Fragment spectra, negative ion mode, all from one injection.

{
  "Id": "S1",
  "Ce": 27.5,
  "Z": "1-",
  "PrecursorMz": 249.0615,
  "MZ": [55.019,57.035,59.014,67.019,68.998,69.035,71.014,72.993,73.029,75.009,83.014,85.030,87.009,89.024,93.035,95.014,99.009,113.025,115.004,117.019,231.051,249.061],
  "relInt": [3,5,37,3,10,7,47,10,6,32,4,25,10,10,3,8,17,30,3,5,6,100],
  "annotation": ["C3H3O-","C3H5O-","C2H3O2-","C4H3O-","C3HO2-","C4H5O-","C3H3O2-","C2HO3-","C3H5O2-","C2H3O3-","C4H3O2-","C4H5O2-","C3H3O3-","C3H5O3-","C6H5O-","C5H3O2-","C4H3O3-","C5H5O3-","C4H3O4-","C4H5O4-","C9H11O7-","C9H13O8- (precursor)"]
}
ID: C9H13O8-; most likely C9H14O8 as [M-H]-. No structure assigned.

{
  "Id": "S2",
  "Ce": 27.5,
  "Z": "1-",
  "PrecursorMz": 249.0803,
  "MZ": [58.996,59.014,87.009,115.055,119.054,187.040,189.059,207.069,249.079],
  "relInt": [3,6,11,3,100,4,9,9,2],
  "annotation": ["","C2H3O2-","C3H3O3-","","C5H11OS-","","C8H13O3S-","C8H15O4S-","C10H17O5S- (precursor)"]
}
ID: Formula only (level 4): C10H18O5S, [M-H]-.

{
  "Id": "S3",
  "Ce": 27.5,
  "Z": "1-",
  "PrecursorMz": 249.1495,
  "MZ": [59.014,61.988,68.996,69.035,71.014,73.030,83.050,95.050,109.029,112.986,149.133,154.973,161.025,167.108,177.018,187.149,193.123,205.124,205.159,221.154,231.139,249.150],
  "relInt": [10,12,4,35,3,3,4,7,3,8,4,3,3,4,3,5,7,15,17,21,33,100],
  "annotation": ["C2H3O2-","","","C4H5O-","C3H3O2-","C3H5O2-","C5H7O-","C6H7O-","C6H5O2-","","C11H17-","","","C10H15O2-","","","C12H17O2-","C13H17O2-","C14H21O-","C14H21O2-","C15H19O2-","C15H21O3- (precursor)"]
}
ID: The ion is C15H21O3-. Likely class: Fatty Acyls.

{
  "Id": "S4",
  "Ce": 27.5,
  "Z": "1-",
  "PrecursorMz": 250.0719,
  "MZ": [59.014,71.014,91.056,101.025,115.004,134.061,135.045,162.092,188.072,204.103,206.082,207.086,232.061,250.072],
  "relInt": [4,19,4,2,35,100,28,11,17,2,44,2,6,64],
  "annotation": ["","C3H3O2-","","","C4H3O4-","C8H8NO-","C8H7O2-","C10H12NO-","C11H10NO2-","","C11H12NO3-","","C12H10NO4-","C12H12NO5- (precursor)"]
}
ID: The ion is C12H12NO5-. Likely class: Carboxylic acids and derivatives.

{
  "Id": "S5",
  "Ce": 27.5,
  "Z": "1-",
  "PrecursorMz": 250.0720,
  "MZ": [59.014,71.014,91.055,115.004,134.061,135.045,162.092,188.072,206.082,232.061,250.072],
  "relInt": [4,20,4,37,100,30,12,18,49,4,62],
  "annotation": ["","C3H3O2-","C7H7-","C4H3O4-","C8H8NO-","C8H7O2-","C10H12NO-","C11H10NO2-","C11H12NO3-","","C12H12NO5- (precursor)"]
}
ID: The ion is C12H12NO5-. Likely class: Carboxylic acids and derivatives.

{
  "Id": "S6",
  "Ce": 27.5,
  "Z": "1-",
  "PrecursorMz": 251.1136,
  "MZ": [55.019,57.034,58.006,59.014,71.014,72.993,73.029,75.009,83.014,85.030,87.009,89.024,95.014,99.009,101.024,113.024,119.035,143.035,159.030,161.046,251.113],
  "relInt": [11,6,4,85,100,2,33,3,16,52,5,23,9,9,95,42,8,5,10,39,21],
  "annotation": ["C3H3O-","C3H5O-","","C2H3O2-","C3H3O2-","","C3H5O2-","","C4H3O2-","C4H5O2-","C3H3O3-","C3H5O3-","C5H3O2-","C4H3O3-","C4H5O3-","C5H5O3-","C4H7O4-","","","C6H9O5-","C10H19O7- (precursor)"]
}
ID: The ion is C10H19O7-.

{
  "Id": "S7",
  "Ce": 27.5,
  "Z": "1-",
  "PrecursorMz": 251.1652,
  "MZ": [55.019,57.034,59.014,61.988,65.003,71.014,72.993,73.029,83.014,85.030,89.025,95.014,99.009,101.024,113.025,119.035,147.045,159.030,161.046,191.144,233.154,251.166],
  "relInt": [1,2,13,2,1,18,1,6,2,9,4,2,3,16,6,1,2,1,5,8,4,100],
  "annotation": ["C3H3O-","C3H5O-","C2H3O2-","","C4HO-","C3H3O2-","C2HO3-","C3H5O2-","C4H3O2-","C4H5O2-","C3H5O3-","C5H3O2-","C4H3O3-","C4H5O3-","C5H5O3-","","","","","C13H19O-","","C15H23O3- (precursor)"]
}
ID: The ion is C15H23O3-.

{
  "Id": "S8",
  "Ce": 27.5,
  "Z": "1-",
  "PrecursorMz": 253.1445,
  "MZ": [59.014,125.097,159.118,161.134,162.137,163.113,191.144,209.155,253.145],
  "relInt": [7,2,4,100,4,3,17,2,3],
  "annotation": ["C2H3O2-","","C12H15-","C12H17-","","","C13H19O-","","C14H21O4- (precursor)"]
}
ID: The ion is C14H21O4-. Likely class: Hydroxy acids and derivatives.

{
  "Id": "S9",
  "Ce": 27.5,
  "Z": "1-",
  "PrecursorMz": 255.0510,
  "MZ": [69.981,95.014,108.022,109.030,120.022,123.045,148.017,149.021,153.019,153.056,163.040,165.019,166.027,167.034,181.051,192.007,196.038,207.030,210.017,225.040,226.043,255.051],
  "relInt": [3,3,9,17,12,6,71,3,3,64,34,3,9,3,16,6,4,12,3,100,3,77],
  "annotation": ["","","","C6H5O2-","C7H4O2-•","C7H7O2-","","","","C8H9O3-","C9H7O3-","","","","C9H9O4-","","","C10H7O5-","","C10H9O6-","","C11H11O7- (precursor)"]
}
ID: C11H11O7-; most likely C11H12O7 as [M-H]-. No structure assigned.

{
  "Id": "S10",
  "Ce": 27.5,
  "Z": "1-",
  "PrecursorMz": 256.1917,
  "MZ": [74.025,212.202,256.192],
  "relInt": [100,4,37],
  "annotation": ["C2H4NO2-","C13H26NO-","C14H26NO3- (precursor)"]
}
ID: N-Lauroylglycine, CCCCCCCCCCCC(=O)NCC(=O)O or a close isomer (C14H27NO3, [M-H]-). Likely class: Carboxylic acids and derivatives.
Structure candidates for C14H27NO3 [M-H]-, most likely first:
N-Lauroylglycine, CCCCCCCCCCCC(=O)NCC(=O)O (94%)
other (6%)

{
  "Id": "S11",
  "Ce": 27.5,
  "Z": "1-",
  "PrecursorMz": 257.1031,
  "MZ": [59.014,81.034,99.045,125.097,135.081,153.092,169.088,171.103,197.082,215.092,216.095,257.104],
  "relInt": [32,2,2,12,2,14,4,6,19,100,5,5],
  "annotation": ["C2H3O2-","","","C8H13O-","","C9H13O2-","C9H13O3-","C9H15O3-","C10H13O4-","C10H15O5-","","C12H17O6- (precursor)"]
}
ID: The ion is C12H17O6-.

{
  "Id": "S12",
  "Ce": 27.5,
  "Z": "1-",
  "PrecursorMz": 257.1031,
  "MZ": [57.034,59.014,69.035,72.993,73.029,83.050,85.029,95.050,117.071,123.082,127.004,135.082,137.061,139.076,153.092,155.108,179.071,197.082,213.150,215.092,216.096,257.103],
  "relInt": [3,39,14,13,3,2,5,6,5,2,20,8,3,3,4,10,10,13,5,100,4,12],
  "annotation": ["","C2H3O2-","C4H5O-","C2HO3-","","","C4H5O2-","C6H7O-","C9H9-","","C5H3O4-","C9H11O-","","","C9H13O2-","C9H15O2-","C10H11O3-","C10H13O4-","","C10H15O5-","","C12H17O6- (precursor)"]
}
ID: The ion is C12H17O6-.

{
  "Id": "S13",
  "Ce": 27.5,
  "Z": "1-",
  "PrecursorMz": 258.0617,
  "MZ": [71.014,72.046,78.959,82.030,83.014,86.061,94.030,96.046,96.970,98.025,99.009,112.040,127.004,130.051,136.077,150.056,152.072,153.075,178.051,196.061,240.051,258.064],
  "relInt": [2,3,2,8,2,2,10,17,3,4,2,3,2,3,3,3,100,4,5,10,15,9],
  "annotation": ["","","","C4H4NO-","","","C5H4NO-","C5H6NO-","","","","","","","","","C8H10NO2-","","C9H8NO3-","C9H10NO4-","C10H10NO6-","C10H12NO7- (precursor)"]
}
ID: C10H12NO7-; most likely C10H13NO7 as [M-H]-. No structure assigned.

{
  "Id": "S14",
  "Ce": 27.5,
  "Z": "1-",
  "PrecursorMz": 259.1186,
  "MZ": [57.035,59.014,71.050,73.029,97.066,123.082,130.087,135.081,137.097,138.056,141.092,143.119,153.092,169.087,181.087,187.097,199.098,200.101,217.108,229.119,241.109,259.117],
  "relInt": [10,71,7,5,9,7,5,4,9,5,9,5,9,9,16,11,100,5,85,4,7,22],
  "annotation": ["C3H5O-","C2H3O2-","C4H7O-","C3H5O2-","C6H9O-","C8H11O-","","","C9H13O-","","C8H13O2-","","C9H13O2-","C9H13O3-","C10H13O3-","C9H15O4-","C10H15O4-","","C10H17O5-","","C12H17O5-","C12H19O6- (precursor)"]
}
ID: The ion is C12H19O6-.

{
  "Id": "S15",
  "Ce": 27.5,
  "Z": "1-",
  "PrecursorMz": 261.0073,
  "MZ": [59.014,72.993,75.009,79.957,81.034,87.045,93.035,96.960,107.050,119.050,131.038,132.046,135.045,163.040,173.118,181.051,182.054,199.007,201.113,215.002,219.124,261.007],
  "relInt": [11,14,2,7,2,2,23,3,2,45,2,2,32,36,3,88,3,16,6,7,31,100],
  "annotation": ["C2H3O2-","C2HO3-","","","","","C6H5O-","","","C8H7O-","","","C8H7O2-","C9H7O3-","","C9H9O4-","","C8H7O4S-","","C8H7O5S-","","C9H9O7S- (precursor)"]
}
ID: The ion is C9H9O7S-.

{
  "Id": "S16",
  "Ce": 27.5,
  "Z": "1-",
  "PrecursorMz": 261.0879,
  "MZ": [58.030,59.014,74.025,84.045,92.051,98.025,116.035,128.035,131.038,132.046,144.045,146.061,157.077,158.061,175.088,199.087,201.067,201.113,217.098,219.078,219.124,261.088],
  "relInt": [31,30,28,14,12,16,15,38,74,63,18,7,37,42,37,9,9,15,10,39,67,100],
  "annotation": ["C2H4NO-","C2H3O2-","C2H4NO2-","C4H6NO-","C6H6N-","C4H4NO2-","C4H6NO3-","C5H6NO3-","C8H5NO-•","C8H6NO-","C9H6NO-","C9H8NO-","C10H9N2-","C10H8NO-","C10H11N2O-","C12H11N2O-","C11H9N2O2-","","","C11H11N2O3-","","C13H13N2O4- (precursor)"]
}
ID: The ion is C13H13N2O4-. Likely class: Carboxylic acids and derivatives.

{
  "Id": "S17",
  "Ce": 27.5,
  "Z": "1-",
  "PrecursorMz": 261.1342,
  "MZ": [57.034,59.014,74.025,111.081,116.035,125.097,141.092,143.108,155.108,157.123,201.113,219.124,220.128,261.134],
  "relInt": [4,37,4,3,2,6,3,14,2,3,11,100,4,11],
  "annotation": ["","C2H3O2-","","","","C8H13O-","","C8H15O2-","","","C10H17O4-","C10H19O5-","","C12H21O6- (precursor)"]
}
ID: The ion is C12H21O6-.

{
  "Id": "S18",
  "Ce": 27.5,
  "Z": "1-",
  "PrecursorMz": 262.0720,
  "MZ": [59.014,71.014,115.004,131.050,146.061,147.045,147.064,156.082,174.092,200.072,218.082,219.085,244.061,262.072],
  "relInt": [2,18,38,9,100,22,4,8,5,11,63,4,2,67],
  "annotation": ["","C3H3O2-","C4H3O4-","C9H7O-","C9H8NO-","C9H7O2-","","C11H10N-","C11H12NO-","C12H10NO2-","C12H12NO3-","","","C13H12NO5- (precursor)"]
}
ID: The ion is C13H12NO5-. Likely class: Carboxylic acids and derivatives.

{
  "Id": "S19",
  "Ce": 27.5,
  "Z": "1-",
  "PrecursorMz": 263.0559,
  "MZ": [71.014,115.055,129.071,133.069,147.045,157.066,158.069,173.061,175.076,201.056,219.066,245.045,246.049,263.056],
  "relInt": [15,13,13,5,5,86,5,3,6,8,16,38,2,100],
  "annotation": ["C3H3O2-","C9H7-","C10H9-","","C9H7O2-","C11H9O-","","","C11H11O2-","C12H9O3-","C12H11O4-","C13H9O5-","","C13H11O6- (precursor)"]
}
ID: C13H11O6-; most likely C13H12O6 as [M-H]-. No structure assigned.
Structure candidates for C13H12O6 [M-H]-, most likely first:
4-phenylcyclobutane-1,2,3-tricarboxylic acid, O=C(O)C1C(C(=O)O)C(c2ccccc2)C1C(=O)O (48%)
1,2,3,4-tetrahydronaphthalene-1,2,4-tricarboxylic acid, O=C(O)C1CC(C(=O)O)C(C(=O)O)c2ccccc21 (3%)
other (49%)

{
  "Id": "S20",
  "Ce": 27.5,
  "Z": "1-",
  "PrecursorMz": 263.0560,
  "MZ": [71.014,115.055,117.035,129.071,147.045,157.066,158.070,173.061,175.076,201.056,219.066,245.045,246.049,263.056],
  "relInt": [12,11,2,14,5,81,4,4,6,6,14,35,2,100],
  "annotation": ["C3H3O2-","C9H7-","","C10H9-","C9H7O2-","C11H9O-","","C11H9O2-","C11H11O2-","C12H9O3-","C12H11O4-","C13H9O5-","","C13H11O6- (precursor)"]
}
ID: C13H11O6-; most likely C13H12O6 as [M-H]-. No structure assigned.
Structure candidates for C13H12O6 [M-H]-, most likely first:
4-phenylcyclobutane-1,2,3-tricarboxylic acid, O=C(O)C1C(C(=O)O)C(c2ccccc2)C1C(=O)O (48%)
1,2,3,4-tetrahydronaphthalene-1,2,4-tricarboxylic acid, O=C(O)C1CC(C(=O)O)C(C(=O)O)c2ccccc21 (3%)
other (49%)

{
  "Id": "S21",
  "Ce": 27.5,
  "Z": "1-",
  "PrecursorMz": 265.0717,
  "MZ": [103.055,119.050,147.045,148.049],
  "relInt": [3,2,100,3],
  "annotation": ["","","C9H7O2-",""]
}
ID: C13H13O6-; most likely C13H14O6 as [M-H]-. No structure assigned. Likely class: Cinnamic acids and derivatives.
Structure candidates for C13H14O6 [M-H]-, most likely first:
O=C(C=Cc1ccccc1)OC(C(=O)O)C(O)CO (in silico) (6%)
O=C(C=Cc1ccccc1)OCC(O)C(O)C(=O)O (in silico) (4%)
other (90%)

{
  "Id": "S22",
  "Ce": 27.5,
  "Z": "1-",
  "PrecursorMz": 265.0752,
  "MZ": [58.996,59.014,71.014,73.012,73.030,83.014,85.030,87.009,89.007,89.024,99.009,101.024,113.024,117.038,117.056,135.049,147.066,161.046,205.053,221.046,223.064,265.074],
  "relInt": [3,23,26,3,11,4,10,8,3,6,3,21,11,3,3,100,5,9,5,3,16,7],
  "annotation": ["","C2H3O2-","C3H3O2-","","C3H5O2-","C4H3O2-","C4H5O2-","C3H3O3-","","C3H5O3-","","C4H5O3-","C5H5O3-","","","C5H11O2S-","C6H11O4-","C6H9O5-","","","C8H15O5S-","C10H17O6S- (precursor)"]
}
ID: C10H17O6S-; most likely C10H18O6S as [M-H]-. No structure assigned.

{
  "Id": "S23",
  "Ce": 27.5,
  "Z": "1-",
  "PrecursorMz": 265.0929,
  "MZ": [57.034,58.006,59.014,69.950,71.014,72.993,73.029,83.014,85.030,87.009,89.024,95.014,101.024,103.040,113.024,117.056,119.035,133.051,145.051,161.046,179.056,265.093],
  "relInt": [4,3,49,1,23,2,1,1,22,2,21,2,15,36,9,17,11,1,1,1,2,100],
  "annotation": ["C3H5O-","","C2H3O2-","","C3H3O2-","","","","C4H5O2-","C3H3O3-","C3H5O3-","C5H3O2-","C4H5O3-","C4H7O3-","C5H5O3-","C5H9O3-","C4H7O4-","","","","","C10H17O8- (precursor)"]
}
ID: C10H17O8-; most likely C10H18O8 as [M-H]-. No structure assigned. Likely class: Organooxygen compounds.
Structure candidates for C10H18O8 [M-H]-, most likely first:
CC(C)(OC1OC(CO)C(O)C(O)C1O)C(=O)O (23%)
other (77%)

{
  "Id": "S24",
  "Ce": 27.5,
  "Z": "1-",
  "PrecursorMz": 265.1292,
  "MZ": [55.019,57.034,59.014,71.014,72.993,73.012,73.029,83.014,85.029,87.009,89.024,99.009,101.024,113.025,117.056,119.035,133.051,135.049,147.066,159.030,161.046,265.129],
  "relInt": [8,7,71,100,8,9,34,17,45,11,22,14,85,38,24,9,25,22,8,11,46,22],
  "annotation": ["C3H3O-","C3H5O-","C2H3O2-","C3H3O2-","C2HO3-","","C3H5O2-","C4H3O2-","C4H5O2-","C3H3O3-","C3H5O3-","C4H3O3-","C4H5O3-","C5H5O3-","C5H9O3-","C4H7O4-","C5H9O4-","","C6H11O4-","","C6H9O5-","C11H21O7- (precursor)"]
}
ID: C11H21O7-; most likely C11H22O7 as [M-H]-. No structure assigned.

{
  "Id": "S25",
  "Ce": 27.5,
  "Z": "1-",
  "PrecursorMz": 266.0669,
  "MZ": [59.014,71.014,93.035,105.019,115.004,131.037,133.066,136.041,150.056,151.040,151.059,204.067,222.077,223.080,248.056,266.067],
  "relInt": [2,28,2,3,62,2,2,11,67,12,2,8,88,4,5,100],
  "annotation": ["","C3H3O2-","","","C4H3O4-","","","C7H6NO2-","C8H8NO2-","C8H7O3-","","C11H10NO3-","C11H12NO4-","","C12H10NO5-","C12H12NO6- (precursor)"]
}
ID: The ion is C12H12NO6-. Likely class: Carboxylic acids and derivatives.

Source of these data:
Source given for the study: Euonymus alatus
Instrument: Q Exactive
Data set: Reference metabolome of Euonymus alatus, several tissues, redundant spectra removed
